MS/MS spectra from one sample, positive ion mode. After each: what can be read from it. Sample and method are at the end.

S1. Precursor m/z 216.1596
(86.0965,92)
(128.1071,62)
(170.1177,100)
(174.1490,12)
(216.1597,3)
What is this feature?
Best structure, with high confidence: Ethyl 3-(N-butylacetamido)propionate, CCCCN(CCC(=O)OCC)C(C)=O (C11H21NO3, [M+H]+). (p = 0.96). tR 7.0 min.
Possible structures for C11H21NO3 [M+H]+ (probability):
96% Ethyl 3-(N-butylacetamido)propionate, CCCCN(CCC(=O)OCC)C(C)=O
4% other
Peak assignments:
86.0965 C5H12N+ (loss of C6H10O3)
128.1071 C7H14NO+ (loss of C4H8O2)
170.1177 C9H16NO2+ (loss of C2H6O)
174.1490 C9H20NO2+ (loss of C2H2O)
216.1597 precursor

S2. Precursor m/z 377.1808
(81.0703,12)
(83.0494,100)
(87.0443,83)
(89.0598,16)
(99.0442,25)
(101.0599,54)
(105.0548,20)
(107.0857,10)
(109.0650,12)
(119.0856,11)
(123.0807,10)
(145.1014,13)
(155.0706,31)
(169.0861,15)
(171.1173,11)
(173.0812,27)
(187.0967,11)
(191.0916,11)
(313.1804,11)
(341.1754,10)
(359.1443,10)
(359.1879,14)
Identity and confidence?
C17H29O9+; most likely C17H28O9 as [M+H]+. No structure assigned. (p = 0.95). tR 7.0 min.
Peak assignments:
81.0703 C6H9+
83.0494 C5H7O+
87.0443 C4H7O2+
89.0598 C4H9O2+
99.0442 C5H7O2+
101.0599 C5H9O2+
105.0548 C4H9O3+
107.0857 C8H11+
109.0650 C7H9O+
119.0856 C9H11+
123.0807 C8H11O+
145.1014 C11H13+
155.0706 C8H11O3+
169.0861 C9H13O3+
171.1173 C13H15+
173.0812 C8H13O4+
187.0967 C9H15O4+ (loss of C8H14O5)
191.0916 C8H15O5+ (loss of C9H14O4)

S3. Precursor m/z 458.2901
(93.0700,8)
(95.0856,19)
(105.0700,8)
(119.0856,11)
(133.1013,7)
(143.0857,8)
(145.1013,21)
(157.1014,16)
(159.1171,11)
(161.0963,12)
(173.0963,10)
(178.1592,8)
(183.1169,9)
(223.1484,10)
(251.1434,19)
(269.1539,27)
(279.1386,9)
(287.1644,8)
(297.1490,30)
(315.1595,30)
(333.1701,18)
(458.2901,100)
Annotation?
Composition C27H40NO5+; not identified further. (p = 0.97). tR 7.0 min.
Peak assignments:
93.0700 C7H9+
95.0856 C7H11+
105.0700 C8H9+
119.0856 C9H11+
133.1013 C10H13+
143.0857 C11H11+
145.1013 C11H13+
157.1014 C12H13+
159.1171 C12H15+
161.0963 C11H13O+
173.0963 C12H13O+
178.1592 C12H20N+
183.1169 C14H15+
223.1484 C17H19+
251.1434 C18H19O+
269.1539 C18H21O2+ (loss of C9H19NO3)
287.1644 C18H23O3+ (loss of C9H17NO2)
297.1490 C19H21O3+ (loss of C8H19NO2)
315.1595 C19H23O4+ (loss of C8H17NO)
333.1701 C19H25O5+ (loss of C8H15N)
458.2901 precursor

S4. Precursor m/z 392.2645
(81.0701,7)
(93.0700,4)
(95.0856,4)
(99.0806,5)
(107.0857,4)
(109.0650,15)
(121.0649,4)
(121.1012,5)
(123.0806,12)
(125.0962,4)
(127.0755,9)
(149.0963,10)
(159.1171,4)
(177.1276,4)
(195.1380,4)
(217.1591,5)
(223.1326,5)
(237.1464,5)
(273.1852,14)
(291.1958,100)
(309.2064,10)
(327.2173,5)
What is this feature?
C19H38NO7+; most likely C19H34O7 as [M+NH4]+. No structure assigned. (p = 0.99). tR 7.0 min.
Peak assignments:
81.0701 C6H9+
93.0700 C7H9+
95.0856 C7H11+
99.0806 C6H11O+
109.0650 C7H9O+
121.0649 C8H9O+
121.1012 C9H13+
123.0806 C8H11O+
125.0962 C8H13O+
127.0755 C7H11O2+
149.0963 C10H13O+
159.1171 C12H15+
177.1276 C12H17O+
195.1380 C12H19O2+ (loss of C7H19NO5)
273.1852 C18H25O2+ (loss of CH13NO5)
291.1958 C18H27O3+ (loss of CH11NO4)
309.2064 C18H29O4+ (loss of CH9NO3)
327.2173 C18H31O5+ (loss of CH7NO2)

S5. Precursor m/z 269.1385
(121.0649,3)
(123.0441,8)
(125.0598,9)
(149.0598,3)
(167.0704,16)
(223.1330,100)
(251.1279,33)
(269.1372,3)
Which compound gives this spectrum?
Composition C14H21O5+; not identified further. (p = 1.00). tR 7.1 min.
Peak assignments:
123.0441 C7H7O2+ (loss of C7H14O3)
125.0598 C7H9O2+ (loss of C7H12O3)
167.0704 C9H11O3+ (loss of C5H10O2)
223.1330 C13H19O3+ (loss of CH2O2)
251.1279 C14H19O4+ (loss of H2O)
269.1372 precursor

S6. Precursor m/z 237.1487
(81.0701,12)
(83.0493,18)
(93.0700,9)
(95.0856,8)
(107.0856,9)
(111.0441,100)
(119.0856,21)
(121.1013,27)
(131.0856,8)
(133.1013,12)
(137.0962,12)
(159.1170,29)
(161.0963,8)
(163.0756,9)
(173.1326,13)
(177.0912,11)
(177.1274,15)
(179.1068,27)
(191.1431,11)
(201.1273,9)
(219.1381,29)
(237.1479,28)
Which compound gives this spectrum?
C14H21O3+; most likely C14H20O3 as [M+H]+. No structure assigned. (p = 0.89). tR 7.1 min.
Peak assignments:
81.0701 C6H9+ (loss of C8H12O3)
83.0493 C5H7O+ (loss of C9H14O2)
93.0700 C7H9+ (loss of C7H12O3)
95.0856 C7H11+ (loss of C7H10O3)
107.0856 C8H11+ (loss of C6H10O3)
111.0441 C6H7O2+ (loss of C8H14O)
119.0856 C9H11+ (loss of C5H10O3)
121.1013 C9H13+ (loss of C5H8O3)
131.0856 C10H11+ (loss of C4H10O3)
133.1013 C10H13+ (loss of C4H8O3)
137.0962 C9H13O+ (loss of C5H8O2)
159.1170 C12H15+ (loss of C2H6O3)
161.0963 C11H13O+ (loss of C3H8O2)
163.0756 C10H11O2+ (loss of C4H10O)
173.1326 C13H17+ (loss of CH2O2 + H2O)
177.0912 C11H13O2+ (loss of C3H8O)
177.1274 C12H17O+ (loss of C2H4O2)
179.1068 C11H15O2+ (loss of C3H6O)
191.1431 C13H19O+ (loss of CH2O2)
201.1273 C14H17O+ (loss of 2 H2O)
219.1381 C14H19O2+ (loss of H2O)
237.1479 precursor

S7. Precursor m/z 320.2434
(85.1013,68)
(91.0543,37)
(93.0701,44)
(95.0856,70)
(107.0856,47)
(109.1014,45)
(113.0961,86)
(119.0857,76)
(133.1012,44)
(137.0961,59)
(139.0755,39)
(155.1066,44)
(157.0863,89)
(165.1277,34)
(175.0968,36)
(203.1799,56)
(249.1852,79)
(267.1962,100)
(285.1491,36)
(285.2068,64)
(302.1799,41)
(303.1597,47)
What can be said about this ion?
C16H34NO5+; most likely C16H30O5 as [M+NH4]+. No structure assigned. (p = 0.98). tR 7.2 min.
Peak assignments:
85.1013 C6H13+
91.0543 C7H7+
93.0701 C7H9+
95.0856 C7H11+
107.0856 C8H11+
109.1014 C8H13+
113.0961 C7H13O+
119.0857 C9H11+
133.1012 C10H13+ (loss of C6H21NO5)
137.0961 C9H13O+ (loss of C7H21NO4)
139.0755 C8H11O2+ (loss of C8H23NO3)
155.1066 C9H15O2+ (loss of C7H19NO3)
157.0863 C8H13O3+ (loss of C8H21NO2)
165.1277 C11H17O+ (loss of C5H17NO4)
175.0968 C8H15O4+ (loss of C8H19NO)
203.1799 C15H23+ (loss of CH11NO5)
249.1852 C16H25O2+ (loss of H9NO3)
267.1962 C16H27O3+ (loss of 2 H2O + NH3)
285.2068 C16H29O4+ (loss of H2O + NH3)

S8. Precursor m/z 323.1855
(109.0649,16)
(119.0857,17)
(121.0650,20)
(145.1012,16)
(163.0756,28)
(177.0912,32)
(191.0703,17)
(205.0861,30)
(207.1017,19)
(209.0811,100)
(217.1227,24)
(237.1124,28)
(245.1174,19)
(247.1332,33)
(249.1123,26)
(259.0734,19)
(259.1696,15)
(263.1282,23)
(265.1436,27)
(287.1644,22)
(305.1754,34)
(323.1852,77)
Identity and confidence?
C18H27O5+; most likely C18H26O5 as [M+H]+. No structure assigned. (p = 0.85). tR 7.2 min.
Peak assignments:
109.0649 C7H9O+
119.0857 C9H11+
121.0650 C8H9O+
145.1012 C11H13+ (loss of C7H14O5)
163.0756 C10H11O2+ (loss of C8H16O3)
177.0912 C11H13O2+ (loss of C7H14O3)
191.0703 C11H11O3+ (loss of C7H16O2)
205.0861 C12H13O3+ (loss of C6H14O2)
207.1017 C12H15O3+ (loss of C6H12O2)
209.0811 C11H13O4+ (loss of C7H14O)
217.1227 C14H17O2+ (loss of C4H10O3)
237.1124 C13H17O4+ (loss of C5H10O)
245.1174 C15H17O3+ (loss of C3H10O2)
247.1332 C15H19O3+ (loss of C3H8O2)
249.1123 C14H17O4+ (loss of C4H10O)
259.1696 C17H23O2+ (loss of CH2O2 + H2O)
263.1282 C15H19O4+ (loss of C3H8O)
265.1436 C15H21O4+ (loss of C3H6O)
287.1644 C18H23O3+ (loss of 2 H2O)
305.1754 C18H25O4+ (loss of H2O)
323.1852 precursor

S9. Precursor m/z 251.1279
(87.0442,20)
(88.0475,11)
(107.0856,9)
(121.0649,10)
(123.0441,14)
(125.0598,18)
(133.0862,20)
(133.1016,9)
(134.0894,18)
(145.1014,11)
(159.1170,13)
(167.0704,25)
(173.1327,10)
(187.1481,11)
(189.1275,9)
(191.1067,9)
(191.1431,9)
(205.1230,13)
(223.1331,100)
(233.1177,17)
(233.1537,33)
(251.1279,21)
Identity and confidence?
Composition C14H19O4+; not identified further. Possibly formed in the source. (p = 1.00). tR 7.2 min.
Peak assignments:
87.0442 C4H7O2+ (loss of C10H12O2)
107.0856 C8H11+ (loss of C6H8O4)
121.0649 C8H9O+ (loss of C6H10O3)
123.0441 C7H7O2+ (loss of C7H12O2)
125.0598 C7H9O2+ (loss of C7H10O2)
133.1016 C10H13+ (loss of C4H6O4)
145.1014 C11H13+ (loss of C3H6O4)
159.1170 C12H15+ (loss of C2H4O4)
167.0704 C9H11O3+ (loss of C5H8O)
173.1327 C13H17+ (loss of CH2O4)
189.1275 C13H17O+ (loss of CH2O3)
191.1067 C12H15O2+ (loss of C2H4O2)
205.1230 C13H17O2+ (loss of CH2O2)
223.1331 C13H19O3+ (loss of CO)
233.1177 C14H17O3+ (loss of H2O)
251.1279 precursor

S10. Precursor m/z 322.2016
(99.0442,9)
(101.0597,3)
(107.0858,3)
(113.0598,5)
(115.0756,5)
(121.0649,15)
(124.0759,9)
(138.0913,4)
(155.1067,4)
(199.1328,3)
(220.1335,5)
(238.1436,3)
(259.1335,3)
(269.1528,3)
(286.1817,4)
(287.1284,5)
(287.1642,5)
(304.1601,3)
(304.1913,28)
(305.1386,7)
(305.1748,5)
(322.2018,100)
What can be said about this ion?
Composition C18H28NO4+; not identified further. (p = 1.00). tR 7.2 min.
Peak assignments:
99.0442 C5H7O2+
101.0597 C5H9O2+
107.0858 C8H11+
113.0598 C6H9O2+
115.0756 C6H11O2+
121.0649 C8H9O+
124.0759 C7H10NO+ (loss of C11H18O3)
138.0913 C8H12NO+ (loss of C10H16O3)
155.1067 C9H15O2+ (loss of C9H13NO2)
199.1328 C11H19O3+ (loss of C7H9NO)
220.1335 C13H18NO2+ (loss of C5H10O2)
238.1436 C13H20NO3+ (loss of C5H8O)
259.1335 C16H19O3+ (loss of C2H9NO)
287.1642 C18H23O3+ (loss of H2O + NH3)
304.1913 C18H26NO3+ (loss of H2O)
305.1748 C18H25O4+ (loss of NH3)
322.2018 precursor

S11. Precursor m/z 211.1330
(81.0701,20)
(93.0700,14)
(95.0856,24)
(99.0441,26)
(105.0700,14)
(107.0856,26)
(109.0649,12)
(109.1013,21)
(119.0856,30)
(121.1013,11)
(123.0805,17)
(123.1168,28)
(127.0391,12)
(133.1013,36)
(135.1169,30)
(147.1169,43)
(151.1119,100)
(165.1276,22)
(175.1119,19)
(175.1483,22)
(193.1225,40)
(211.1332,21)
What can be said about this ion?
C12H19O3+; most likely C12H18O3 as [M+H]+. No structure assigned. (p = 0.84). tR 7.2 min.
Peak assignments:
81.0701 C6H9+ (loss of C6H10O3)
93.0700 C7H9+ (loss of C5H10O3)
95.0856 C7H11+ (loss of C5H8O3)
99.0441 C5H7O2+ (loss of C7H12O)
105.0700 C8H9+ (loss of C4H10O3)
107.0856 C8H11+ (loss of C4H8O3)
109.0649 C7H9O+ (loss of C5H10O2)
109.1013 C8H13+ (loss of C4H6O3)
119.0856 C9H11+ (loss of C3H8O3)
121.1013 C9H13+ (loss of C3H6O3)
123.0805 C8H11O+ (loss of C4H8O2)
123.1168 C9H15+ (loss of C3H4O3)
127.0391 C6H7O3+ (loss of C6H12)
133.1013 C10H13+ (loss of C2H6O3)
135.1169 C10H15+ (loss of C2H4O3)
147.1169 C11H15+ (loss of CH2O2 + H2O)
151.1119 C10H15O+ (loss of C2H4O2)
165.1276 C11H17O+ (loss of CH2O2)
175.1119 C12H15O+ (loss of 2 H2O)
193.1225 C12H17O2+ (loss of H2O)
211.1332 precursor

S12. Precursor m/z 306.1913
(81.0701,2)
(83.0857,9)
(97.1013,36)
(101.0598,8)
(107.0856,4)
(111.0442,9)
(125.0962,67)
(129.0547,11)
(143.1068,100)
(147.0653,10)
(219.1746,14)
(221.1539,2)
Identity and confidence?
Composition C14H28NO6+; not identified further. (p = 1.00). tR 7.2 min.
Peak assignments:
83.0857 C6H11+
97.1013 C7H13+
101.0598 C5H9O2+
107.0856 C8H11+ (loss of C6H17NO6)
111.0442 C6H7O2+ (loss of C8H21NO4)
125.0962 C8H13O+ (loss of C6H15NO5)
129.0547 C6H9O3+ (loss of C8H19NO3)
143.1068 C8H15O2+ (loss of C6H13NO4)
147.0653 C6H11O4+ (loss of C8H17NO2)

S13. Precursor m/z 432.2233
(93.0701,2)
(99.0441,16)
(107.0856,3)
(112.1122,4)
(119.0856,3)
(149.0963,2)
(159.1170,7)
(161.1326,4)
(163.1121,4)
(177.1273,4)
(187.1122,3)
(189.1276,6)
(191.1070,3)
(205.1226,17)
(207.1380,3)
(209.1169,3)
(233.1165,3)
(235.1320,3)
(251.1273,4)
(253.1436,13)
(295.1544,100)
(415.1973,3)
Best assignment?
Best ion formula, uncertain: C20H34NO9+. (p = 0.60). tR 7.2 min.
Peak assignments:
99.0441 C5H7O2+
112.1122 C7H14N+
159.1170 C12H15+
161.1326 C12H17+
189.1276 C13H17O+
205.1226 C13H17O2+
251.1273 C14H19O4+ (loss of C6H15NO5)
253.1436 C14H21O4+ (loss of C6H13NO5)
295.1544 C16H23O5+ (loss of C4H11NO4)

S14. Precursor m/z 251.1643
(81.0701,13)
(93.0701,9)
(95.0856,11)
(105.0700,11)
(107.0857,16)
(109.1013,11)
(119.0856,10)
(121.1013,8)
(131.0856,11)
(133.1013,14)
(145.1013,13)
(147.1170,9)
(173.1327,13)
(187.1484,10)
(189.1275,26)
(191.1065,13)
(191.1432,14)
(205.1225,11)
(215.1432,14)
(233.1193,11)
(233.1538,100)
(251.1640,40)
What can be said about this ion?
C15H23O3+; most likely C15H22O3 as [M+H]+. No structure assigned. (p = 0.95). tR 7.2 min.
Peak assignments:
81.0701 C6H9+ (loss of C9H14O3)
93.0701 C7H9+ (loss of C8H14O3)
95.0856 C7H11+ (loss of C8H12O3)
105.0700 C8H9+ (loss of C7H14O3)
107.0857 C8H11+ (loss of C7H12O3)
109.1013 C8H13+ (loss of C7H10O3)
119.0856 C9H11+ (loss of C6H12O3)
121.1013 C9H13+ (loss of C6H10O3)
131.0856 C10H11+ (loss of C5H12O3)
133.1013 C10H13+ (loss of C5H10O3)
145.1013 C11H13+ (loss of C4H10O3)
147.1170 C11H15+ (loss of C4H8O3)
173.1327 C13H17+ (loss of C2H6O3)
187.1484 C14H19+ (loss of CH2O2 + H2O)
189.1275 C13H17O+ (loss of C2H6O2)
191.1065 C12H15O2+ (loss of C3H8O)
191.1432 C13H19O+ (loss of C2H4O2)
205.1225 C13H17O2+ (loss of C2H6O)
215.1432 C15H19O+ (loss of 2 H2O)
233.1538 C15H21O2+ (loss of H2O)
251.1640 precursor

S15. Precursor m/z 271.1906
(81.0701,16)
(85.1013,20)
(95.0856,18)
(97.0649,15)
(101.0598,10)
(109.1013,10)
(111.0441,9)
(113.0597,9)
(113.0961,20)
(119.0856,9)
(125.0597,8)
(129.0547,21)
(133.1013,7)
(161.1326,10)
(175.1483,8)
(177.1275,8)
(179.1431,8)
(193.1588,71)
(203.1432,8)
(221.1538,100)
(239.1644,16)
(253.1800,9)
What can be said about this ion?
C15H27O4+; most likely C15H26O4 as [M+H]+. No structure assigned. (p = 0.86). tR 7.3 min.
Peak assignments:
81.0701 C6H9+ (loss of C9H18O4)
85.1013 C6H13+ (loss of C9H14O4)
95.0856 C7H11+ (loss of C8H16O4)
97.0649 C6H9O+ (loss of C9H18O3)
101.0598 C5H9O2+ (loss of C10H18O2)
109.1013 C8H13+ (loss of C7H14O4)
111.0441 C6H7O2+ (loss of C9H20O2)
113.0597 C6H9O2+ (loss of C9H18O2)
113.0961 C7H13O+ (loss of C8H14O3)
119.0856 C9H11+ (loss of C6H16O4)
125.0597 C7H9O2+ (loss of C8H18O2)
129.0547 C6H9O3+ (loss of C9H18O)
133.1013 C10H13+ (loss of C5H14O4)
161.1326 C12H17+ (loss of C3H10O4)
175.1483 C13H19+ (loss of C2H8O4)
177.1275 C12H17O+ (loss of C3H10O3)
179.1431 C12H19O+ (loss of C3H8O3)
193.1588 C13H21O+ (loss of C2H6O3)
203.1432 C14H19O+ (loss of CH8O3)
221.1538 C14H21O2+ (loss of CH6O2)
239.1644 C14H23O3+ (loss of CH4O)
253.1800 C15H25O3+ (loss of H2O)

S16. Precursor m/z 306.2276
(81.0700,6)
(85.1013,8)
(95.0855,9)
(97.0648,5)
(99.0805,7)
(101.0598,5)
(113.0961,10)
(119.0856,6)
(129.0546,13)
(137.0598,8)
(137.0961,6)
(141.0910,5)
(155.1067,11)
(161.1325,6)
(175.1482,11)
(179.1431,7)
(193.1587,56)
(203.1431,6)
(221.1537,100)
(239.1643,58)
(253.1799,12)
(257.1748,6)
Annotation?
C15H32NO5+; most likely C15H28O5 as [M+NH4]+. No structure assigned. (p = 0.96). tR 7.3 min.
Peak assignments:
81.0700 C6H9+
85.1013 C6H13+
95.0855 C7H11+
97.0648 C6H9O+
99.0805 C6H11O+
101.0598 C5H9O2+
113.0961 C7H13O+ (loss of C8H19NO4)
119.0856 C9H11+ (loss of C6H21NO5)
129.0546 C6H9O3+ (loss of C9H23NO2)
137.0598 C8H9O2+ (loss of C7H23NO3)
137.0961 C9H13O+ (loss of C6H19NO4)
141.0910 C8H13O2+ (loss of C7H19NO3)
155.1067 C9H15O2+ (loss of C6H17NO3)
161.1325 C12H17+ (loss of C3H15NO5)
175.1482 C13H19+ (loss of C2H13NO5)
179.1431 C12H19O+ (loss of C3H13NO4)
193.1587 C13H21O+ (loss of C2H11NO4)
203.1431 C14H19O+ (loss of CH13NO4)
221.1537 C14H21O2+ (loss of CH11NO3)
239.1643 C14H23O3+ (loss of CH9NO2)
253.1799 C15H25O3+ (loss of 2 H2O + NH3)
257.1748 C14H25O4+ (loss of CH7NO)

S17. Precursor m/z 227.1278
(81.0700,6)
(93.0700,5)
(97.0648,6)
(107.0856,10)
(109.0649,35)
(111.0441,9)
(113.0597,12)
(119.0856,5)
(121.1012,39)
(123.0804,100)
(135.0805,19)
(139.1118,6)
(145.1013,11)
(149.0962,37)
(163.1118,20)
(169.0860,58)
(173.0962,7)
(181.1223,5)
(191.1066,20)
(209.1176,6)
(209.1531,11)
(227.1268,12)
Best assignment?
C12H19O4+; most likely C12H18O4 as [M+H]+. No structure assigned. (p = 0.86). tR 7.3 min.
Peak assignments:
81.0700 C6H9+ (loss of C6H10O4)
93.0700 C7H9+ (loss of C5H10O4)
97.0648 C6H9O+ (loss of C6H10O3)
107.0856 C8H11+ (loss of C4H8O4)
109.0649 C7H9O+ (loss of C5H10O3)
111.0441 C6H7O2+ (loss of C6H12O2)
113.0597 C6H9O2+ (loss of C6H10O2)
119.0856 C9H11+ (loss of C3H8O4)
121.1012 C9H13+ (loss of C3H6O4)
123.0804 C8H11O+ (loss of C4H8O3)
135.0805 C9H11O+ (loss of C3H8O3)
139.1118 C9H15O+ (loss of C3H4O3)
145.1013 C11H13+ (loss of CH6O4)
149.0962 C10H13O+ (loss of C2H6O3)
163.1118 C11H15O+ (loss of CH2O2 + H2O)
169.0860 C9H13O3+ (loss of C3H6O)
173.0962 C12H13O+ (loss of 3 H2O)
181.1223 C11H17O2+ (loss of CH2O2)
191.1066 C12H15O2+ (loss of 2 H2O)
209.1176 C12H17O3+ (loss of H2O)
227.1268 precursor

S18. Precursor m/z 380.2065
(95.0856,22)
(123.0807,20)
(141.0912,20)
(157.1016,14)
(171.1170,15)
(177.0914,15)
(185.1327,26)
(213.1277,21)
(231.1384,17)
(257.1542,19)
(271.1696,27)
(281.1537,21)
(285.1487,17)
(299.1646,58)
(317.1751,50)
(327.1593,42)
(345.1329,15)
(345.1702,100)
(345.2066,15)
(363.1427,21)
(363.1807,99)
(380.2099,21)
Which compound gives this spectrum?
C20H30NO6+; most likely C20H26O6 as [M+NH4]+. No structure assigned. (p = 0.96). tR 7.3 min.
Peak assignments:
95.0856 C7H11+
123.0807 C8H11O+
141.0912 C8H13O2+
157.1016 C12H13+
171.1170 C13H15+
177.0914 C11H13O2+
185.1327 C14H17+ (loss of C6H13NO6)
213.1277 C15H17O+ (loss of C5H13NO5)
231.1384 C15H19O2+ (loss of C5H11NO4)
257.1542 C17H21O2+ (loss of C3H9NO4)
271.1696 C18H23O2+ (loss of C2H7NO4)
281.1537 C19H21O2+ (loss of CH9NO4)
285.1487 C18H21O3+ (loss of C2H9NO3)
299.1646 C19H23O3+ (loss of CH7NO3)
317.1751 C19H25O4+ (loss of CH5NO2)
327.1593 C20H23O4+ (loss of 2 H2O + NH3)
345.1702 C20H25O5+ (loss of H2O + NH3)
363.1807 C20H27O6+ (loss of NH3)
380.2099 precursor

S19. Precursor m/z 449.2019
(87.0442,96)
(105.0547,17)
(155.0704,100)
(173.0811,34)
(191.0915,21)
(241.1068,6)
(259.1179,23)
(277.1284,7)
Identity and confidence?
Composition C20H33O11+; not identified further. Class: Carboxylic acids and derivatives. (p = 1.00). tR 7.3 min.
Peak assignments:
87.0442 C4H7O2+
105.0547 C4H9O3+
155.0704 C8H11O3+
173.0811 C8H13O4+
191.0915 C8H15O5+
241.1068 C12H17O5+
259.1179 C12H19O6+ (loss of C8H14O5)
277.1284 C12H21O7+ (loss of C8H12O4)

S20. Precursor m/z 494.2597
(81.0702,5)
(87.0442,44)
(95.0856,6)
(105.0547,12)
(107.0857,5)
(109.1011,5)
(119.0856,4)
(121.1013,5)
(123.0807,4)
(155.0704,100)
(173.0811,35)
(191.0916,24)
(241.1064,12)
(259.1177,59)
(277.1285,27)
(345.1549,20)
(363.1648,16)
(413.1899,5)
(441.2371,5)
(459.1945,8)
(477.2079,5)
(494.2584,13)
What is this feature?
C22H40NO11+; most likely C22H36O11 as [M+NH4]+. No structure assigned. Class: Carboxylic acids and derivatives. (p = 0.99). tR 7.3 min.
Possible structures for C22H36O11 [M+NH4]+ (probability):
13% CCOC(=O)CC(C)OC(=O)CC(C)OC(=O)CC(C)OC(=O)CC(C)OC(=O)CC(C)O (in silico)
87% other
Peak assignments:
81.0702 C6H9+
87.0442 C4H7O2+
95.0856 C7H11+
105.0547 C4H9O3+
107.0857 C8H11+
109.1011 C8H13+
119.0856 C9H11+
121.1013 C9H13+
123.0807 C8H11O+
155.0704 C8H11O3+
173.0811 C8H13O4+
191.0916 C8H15O5+
241.1064 C12H17O5+
259.1177 C12H19O6+
277.1285 C12H21O7+
345.1549 C16H25O8+ (loss of C6H15NO3)
363.1648 C16H27O9+ (loss of C6H13NO2)
494.2584 precursor

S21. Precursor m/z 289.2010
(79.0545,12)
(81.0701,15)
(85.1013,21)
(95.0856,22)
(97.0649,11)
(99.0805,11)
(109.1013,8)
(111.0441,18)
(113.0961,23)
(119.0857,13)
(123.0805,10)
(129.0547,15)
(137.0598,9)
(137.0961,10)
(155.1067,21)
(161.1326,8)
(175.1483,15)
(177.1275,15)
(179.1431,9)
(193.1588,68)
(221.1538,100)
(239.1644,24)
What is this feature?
C15H29O5+; most likely C15H28O5 as [M+H]+. No structure assigned. (p = 1.00). tR 7.4 min.
Peak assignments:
79.0545 C6H7+
81.0701 C6H9+
85.1013 C6H13+
95.0856 C7H11+ (loss of C8H18O5)
97.0649 C6H9O+ (loss of C9H20O4)
99.0805 C6H11O+ (loss of C9H18O4)
109.1013 C8H13+ (loss of C7H16O5)
111.0441 C6H7O2+ (loss of C9H22O3)
113.0961 C7H13O+ (loss of C8H16O4)
119.0857 C9H11+ (loss of C6H18O5)
123.0805 C8H11O+ (loss of C7H18O4)
129.0547 C6H9O3+ (loss of C9H20O2)
137.0598 C8H9O2+ (loss of C7H20O3)
137.0961 C9H13O+ (loss of C6H16O4)
155.1067 C9H15O2+ (loss of C6H14O3)
161.1326 C12H17+ (loss of C3H12O5)
175.1483 C13H19+ (loss of C2H10O5)
177.1275 C12H17O+ (loss of C3H12O4)
179.1431 C12H19O+ (loss of C3H10O4)
193.1588 C13H21O+ (loss of C2H8O4)
221.1538 C14H21O2+ (loss of CH8O3)
239.1644 C14H23O3+ (loss of CH6O2)

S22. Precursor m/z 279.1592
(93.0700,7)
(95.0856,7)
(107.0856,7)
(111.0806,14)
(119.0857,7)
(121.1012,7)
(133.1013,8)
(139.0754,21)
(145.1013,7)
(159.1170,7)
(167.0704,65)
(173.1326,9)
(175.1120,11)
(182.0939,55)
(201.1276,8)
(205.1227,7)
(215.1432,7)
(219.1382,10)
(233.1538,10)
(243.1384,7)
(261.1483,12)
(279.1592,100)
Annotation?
Composition C16H23O4+; not identified further. (p = 1.00). tR 7.4 min.
Peak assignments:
93.0700 C7H9+ (loss of C9H14O4)
95.0856 C7H11+ (loss of C9H12O4)
107.0856 C8H11+ (loss of C8H12O4)
111.0806 C7H11O+ (loss of C9H12O3)
119.0857 C9H11+ (loss of C7H12O4)
121.1012 C9H13+ (loss of C7H10O4)
133.1013 C10H13+ (loss of C6H10O4)
139.0754 C8H11O2+ (loss of C8H12O2)
145.1013 C11H13+ (loss of C5H10O4)
159.1170 C12H15+ (loss of C4H8O4)
167.0704 C9H11O3+ (loss of C7H12O)
173.1326 C13H17+ (loss of C3H6O4)
175.1120 C12H15O+ (loss of C4H8O3)
182.0939 C10H14O3+•
201.1276 C14H17O+ (loss of C2H6O3)
205.1227 C13H17O2+ (loss of C3H6O2)
215.1432 C15H19O+ (loss of CH2O2 + H2O)
219.1382 C14H19O2+ (loss of C2H4O2)
233.1538 C15H21O2+ (loss of CH2O2)
243.1384 C16H19O2+ (loss of 2 H2O)
261.1483 C16H21O3+ (loss of H2O)
279.1592 precursor

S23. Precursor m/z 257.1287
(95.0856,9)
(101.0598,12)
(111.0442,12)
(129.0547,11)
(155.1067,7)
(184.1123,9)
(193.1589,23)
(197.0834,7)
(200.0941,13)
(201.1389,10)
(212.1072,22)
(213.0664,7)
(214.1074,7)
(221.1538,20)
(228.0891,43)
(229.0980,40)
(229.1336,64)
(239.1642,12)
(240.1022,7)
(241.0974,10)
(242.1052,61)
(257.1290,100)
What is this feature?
Composition C15H17N2O2+; not identified further. (p = 1.00). tR 7.4 min.
Peak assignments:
95.0856 C7H11+ (loss of C8H6N2O2)
101.0598 C5H9O2+ (loss of C10H8N2)
111.0442 C6H7O2+ (loss of C9H10N2)
184.1123 C13H14N+ (loss of C2H3NO2)
197.0834 C13H11NO+•
200.0941 C12H12N2O+•
201.1389 C13H17N2+ (loss of C2O2)
212.1072 C14H14NO+ (loss of CH3NO)
213.0664 C12H9N2O2+ (loss of C3H8)
228.0891 C13H12N2O2+•
229.0980 C13H13N2O2+ (loss of C2H4)
229.1336 C14H17N2O+ (loss of CO)
240.1022 C15H14NO2+ (loss of NH3)
241.0974 C14H13N2O2+ (loss of CH4)
242.1052 C14H14N2O2+•
257.1290 precursor

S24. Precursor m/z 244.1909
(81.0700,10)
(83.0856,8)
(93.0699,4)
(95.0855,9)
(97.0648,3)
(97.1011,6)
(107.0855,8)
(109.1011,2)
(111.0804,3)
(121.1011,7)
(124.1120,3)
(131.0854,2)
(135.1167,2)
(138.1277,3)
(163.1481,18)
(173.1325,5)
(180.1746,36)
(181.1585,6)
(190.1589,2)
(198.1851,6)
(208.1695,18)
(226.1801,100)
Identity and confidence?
C13H26NO3+; most likely C13H25NO3 as [M+H]+. No structure assigned. (p = 0.99). tR 7.4 min.
Possible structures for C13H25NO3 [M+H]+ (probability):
21% 13-amino-13-oxotridecanoic acid, NC(=O)CCCCCCCCCCCC(=O)O (in silico)
79% other
Peak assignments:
81.0700 C6H9+ (loss of C7H17NO3)
83.0856 C6H11+ (loss of C7H15NO3)
93.0699 C7H9+ (loss of C6H17NO3)
95.0855 C7H11+ (loss of C6H15NO3)
97.1011 C7H13+ (loss of C6H13NO3)
107.0855 C8H11+ (loss of C5H15NO3)
121.1011 C9H13+ (loss of C4H13NO3)
163.1481 C12H19+ (loss of CH7NO3)
173.1325 C13H17+ (loss of H9NO3)
180.1746 C12H22N+ (loss of CH2O2 + H2O)
181.1585 C12H21O+ (loss of CH5NO2)
198.1851 C12H24NO+ (loss of CH2O2)
208.1695 C13H22NO+ (loss of 2 H2O)
226.1801 C13H24NO2+ (loss of H2O)

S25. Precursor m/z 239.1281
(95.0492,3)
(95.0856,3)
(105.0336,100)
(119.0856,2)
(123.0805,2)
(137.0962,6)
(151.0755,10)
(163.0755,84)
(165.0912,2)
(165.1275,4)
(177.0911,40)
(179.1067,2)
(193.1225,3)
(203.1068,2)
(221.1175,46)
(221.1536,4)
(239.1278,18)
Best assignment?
C13H19O4+; most likely C13H18O4 as [M+H]+. No structure assigned. (p = 0.91). tR 7.4 min.
Peak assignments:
105.0336 C7H5O+ (loss of C6H14O3)
137.0962 C9H13O+ (loss of C4H6O3)
151.0755 C9H11O2+ (loss of C4H8O2)
163.0755 C10H11O2+ (loss of C3H8O2)
177.0911 C11H13O2+ (loss of C2H6O2)
221.1175 C13H17O3+ (loss of H2O)
239.1278 precursor

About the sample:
Source given for the study: environmental samples
Instrument: Q Exactive
Study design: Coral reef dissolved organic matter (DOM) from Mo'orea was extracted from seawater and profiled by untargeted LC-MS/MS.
Setting: coral reef, Mo'orea
Material: seawater DOM (PPL extract)
Method: Q Exactive LC-MS/MS, PPL extract
Study: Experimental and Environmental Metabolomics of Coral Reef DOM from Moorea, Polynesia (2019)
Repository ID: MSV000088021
